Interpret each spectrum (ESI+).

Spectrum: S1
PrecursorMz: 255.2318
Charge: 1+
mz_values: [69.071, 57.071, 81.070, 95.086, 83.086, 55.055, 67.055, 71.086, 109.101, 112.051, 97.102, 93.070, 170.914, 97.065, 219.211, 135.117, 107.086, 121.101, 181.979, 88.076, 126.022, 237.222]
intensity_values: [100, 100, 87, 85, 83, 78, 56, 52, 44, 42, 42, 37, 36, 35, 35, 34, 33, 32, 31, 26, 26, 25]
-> Formula only (level 4): ion C16H31O2+; adduct uncertain. Elutes at 50 s.
Peaks: 237.222: C16H29O+ (H2O lost); 219.211: C16H27+ (2 H2O lost); 135.117: C10H15+ (C6H16O2 lost); 121.101: C9H13+ (C7H18O2 lost); 109.101: C8H13+ (C8H18O2 lost); 107.086: C8H11+ (C8H20O2 lost); 97.102: C7H13+ (C9H18O2 lost); 97.065: C6H9O+ (C10H22O lost); 95.086: C7H11+ (C9H20O2 lost); 93.070: C7H9+ (C9H22O2 lost); 83.086: C6H11+ (C10H20O2 lost); 81.070: C6H9+ (C10H22O2 lost); 71.086: C5H11+ (C11H20O2 lost); 69.071: C5H9+ (C11H22O2 lost); 67.055: C5H7+ (C11H24O2 lost); 57.071: C4H9+ (C12H22O2 lost); 55.055: C4H7+

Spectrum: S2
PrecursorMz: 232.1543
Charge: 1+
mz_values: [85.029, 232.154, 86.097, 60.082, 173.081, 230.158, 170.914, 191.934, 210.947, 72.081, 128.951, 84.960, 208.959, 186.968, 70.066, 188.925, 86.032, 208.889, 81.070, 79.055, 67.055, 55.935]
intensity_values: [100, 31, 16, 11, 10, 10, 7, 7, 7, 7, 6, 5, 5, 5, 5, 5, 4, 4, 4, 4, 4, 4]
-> Fragments are those of a acylcarnitine. Mass fits CAR 4:0, C11H21NO4, as [M+H]+. Elutes at 54 s.
Peaks: 232.154: precursor; 173.081: C8H13O4+ (C3H9N lost); 86.097: C5H12N+ (C6H10O4 lost); 85.029: C4H5O2+ (C7H17NO2 lost); 72.081: C4H10N+ (C7H12O4 lost); 70.066: C4H8N+ (C7H14O4 lost); 60.082: C3H10N+ (C8H12O4 lost)

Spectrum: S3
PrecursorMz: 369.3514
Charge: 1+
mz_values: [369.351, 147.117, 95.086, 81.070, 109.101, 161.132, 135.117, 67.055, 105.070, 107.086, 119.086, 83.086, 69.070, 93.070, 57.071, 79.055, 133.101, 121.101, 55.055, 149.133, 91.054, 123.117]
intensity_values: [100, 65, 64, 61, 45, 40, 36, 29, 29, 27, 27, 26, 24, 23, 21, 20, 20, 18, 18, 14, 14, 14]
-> The ion is best explained as C27H45+. Elutes at 56 s.
Peaks: 369.351: precursor; 161.132: C12H17+; 149.133: C11H17+; 147.117: C11H15+; 135.117: C10H15+; 133.101: C10H13+; 123.117: C9H15+; 121.101: C9H13+; 119.086: C9H11+; 109.101: C8H13+; 107.086: C8H11+; 105.070: C8H9+; 95.086: C7H11+; 93.070: C7H9+; 91.054: C7H7+; 83.086: C6H11+; 81.070: C6H9+; 79.055: C6H7+; 69.070: C5H9+; 67.055: C5H7+; 57.071: C4H9+; 55.055: C4H7+

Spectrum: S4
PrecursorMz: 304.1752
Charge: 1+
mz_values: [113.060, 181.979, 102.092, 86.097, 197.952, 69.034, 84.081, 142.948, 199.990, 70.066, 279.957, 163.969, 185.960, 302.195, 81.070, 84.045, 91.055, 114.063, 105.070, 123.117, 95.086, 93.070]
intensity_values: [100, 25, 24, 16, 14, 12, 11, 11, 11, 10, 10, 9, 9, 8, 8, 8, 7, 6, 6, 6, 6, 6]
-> The ion is C14H26NO6+. Elutes at 56 s.
Peaks: 123.117: C9H15+ (C5H11NO6 lost); 113.060: C6H9O2+ (C8H17NO4 lost); 105.070: C8H9+ (C6H17NO6 lost); 95.086: C7H11+; 93.070: C7H9+; 91.055: C7H7+; 81.070: C6H9+; 69.034: C4H5O+

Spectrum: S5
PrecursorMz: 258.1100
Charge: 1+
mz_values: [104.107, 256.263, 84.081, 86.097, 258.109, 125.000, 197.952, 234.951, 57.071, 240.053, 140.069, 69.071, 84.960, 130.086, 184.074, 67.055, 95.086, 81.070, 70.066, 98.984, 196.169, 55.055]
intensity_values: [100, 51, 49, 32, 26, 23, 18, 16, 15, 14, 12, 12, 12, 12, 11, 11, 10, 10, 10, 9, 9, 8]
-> The ion is C8H21NO6P+. Elutes at 57 s.
Peaks: 258.109: precursor; 130.086: C6H12NO2+ (C2H9O4P lost); 125.000: C2H6O4P+ (C6H15NO2 lost); 104.107: C5H14NO+ (C3H7O5P lost); 98.984: H4O4P+ (C8H17NO2 lost); 95.086: C7H11+ (CH10NO6P lost); 86.097: C5H12N+ (C3H9O6P lost); 84.081: C5H10N+ (C3H11O6P lost); 81.070: C6H9+ (C2H12NO6P lost); 70.066: C4H8N+ (C4H13O6P lost); 69.071: C5H9+ (C3H12NO6P lost); 67.055: C5H7+ (C3H14NO6P lost); 57.071: C4H9+; 55.055: C4H7+

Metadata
Organism or sample type: Mus musculus
MS platform: Q Exactive
Study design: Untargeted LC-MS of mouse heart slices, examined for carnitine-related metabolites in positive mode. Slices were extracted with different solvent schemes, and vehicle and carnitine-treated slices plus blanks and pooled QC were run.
Sample: extract: methanol-water (1:1); material: heart slices; method: C8 column, positive mode, Q Exactive; treatment: carnitine; latitude and longitude as deposited: 35.19 N, 97.44 W
Project: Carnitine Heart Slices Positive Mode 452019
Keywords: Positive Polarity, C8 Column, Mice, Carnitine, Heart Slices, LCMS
